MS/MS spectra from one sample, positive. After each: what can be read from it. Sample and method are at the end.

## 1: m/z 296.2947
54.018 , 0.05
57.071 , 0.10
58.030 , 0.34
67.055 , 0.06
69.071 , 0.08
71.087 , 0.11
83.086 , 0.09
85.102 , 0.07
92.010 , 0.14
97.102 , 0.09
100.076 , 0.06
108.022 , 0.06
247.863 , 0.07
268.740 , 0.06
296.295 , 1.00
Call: Composition C19H38NO+; not identified further. tR 2708 s.
Peaks:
57.071 C4H9+
58.030 C2H4NO+
67.055 C5H7+
69.071 C5H9+
71.087 C5H11+
83.086 C6H11+
85.102 C6H13+
97.102 C7H13+
100.076 C5H10NO+
296.295 C19H38NO+ precursor

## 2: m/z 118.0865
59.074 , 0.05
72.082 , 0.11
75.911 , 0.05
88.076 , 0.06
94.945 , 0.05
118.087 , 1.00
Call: Composition C5H12NO2+; not identified further. tR 3050 s.
Peaks:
72.082 C4H10N+ (CH2O2 lost)
88.076 C4H10NO+ (CH2O lost)
118.087 C5H12NO2+ precursor

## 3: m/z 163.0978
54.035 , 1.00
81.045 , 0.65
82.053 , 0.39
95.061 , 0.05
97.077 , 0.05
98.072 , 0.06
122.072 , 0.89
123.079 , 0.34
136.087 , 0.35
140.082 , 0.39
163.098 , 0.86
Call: Composition C8H11N4+; not identified further. tR 3291 s.
Peaks:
54.035 C3H4N+
81.045 C4H5N2+ (C4H6N2 lost)
95.061 C5H7N2+ (C3H4N2 lost)
97.077 C5H9N2+ (C3H2N2 lost)
98.072 C4H8N3+ (C4H3N lost)
122.072 C6H8N3+ (C2H3N lost)
123.079 C6H9N3+•
136.087 C7H10N3+ (HCN lost)
163.098 C8H11N4+ precursor

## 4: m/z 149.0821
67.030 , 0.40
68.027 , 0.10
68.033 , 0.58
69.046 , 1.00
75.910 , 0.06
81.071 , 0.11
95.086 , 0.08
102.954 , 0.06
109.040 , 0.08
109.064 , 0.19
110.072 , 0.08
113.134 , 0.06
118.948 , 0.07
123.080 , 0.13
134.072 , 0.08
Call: C7H9N4+; most likely C7H8N4 as [M+H]+. No structure assigned. tR 3292 s.
Peaks:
67.030 C3H3N2+ (C4H6N2 lost)
69.046 C3H5N2+ (C4H4N2 lost)
109.064 C5H7N3+•
110.072 C5H8N3+ (C2HN lost)
123.080 C6H9N3+•

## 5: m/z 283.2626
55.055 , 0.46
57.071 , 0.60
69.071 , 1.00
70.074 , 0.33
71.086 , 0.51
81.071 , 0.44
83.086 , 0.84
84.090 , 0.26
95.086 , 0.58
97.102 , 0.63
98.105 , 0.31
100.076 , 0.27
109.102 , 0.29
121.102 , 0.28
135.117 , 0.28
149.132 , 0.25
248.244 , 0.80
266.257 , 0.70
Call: Composition C18H35O2+; not identified further. tR 2658 s.
Peaks:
55.055 C4H7+
57.071 C4H9+
69.071 C5H9+
71.086 C5H11+
81.071 C6H9+
83.086 C6H11+
95.086 C7H11+
97.102 C7H13+
109.102 C8H13+
121.102 C9H13+
135.117 C10H15+
149.132 C11H17+

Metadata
Mass spectrometer: Q Exactive
Study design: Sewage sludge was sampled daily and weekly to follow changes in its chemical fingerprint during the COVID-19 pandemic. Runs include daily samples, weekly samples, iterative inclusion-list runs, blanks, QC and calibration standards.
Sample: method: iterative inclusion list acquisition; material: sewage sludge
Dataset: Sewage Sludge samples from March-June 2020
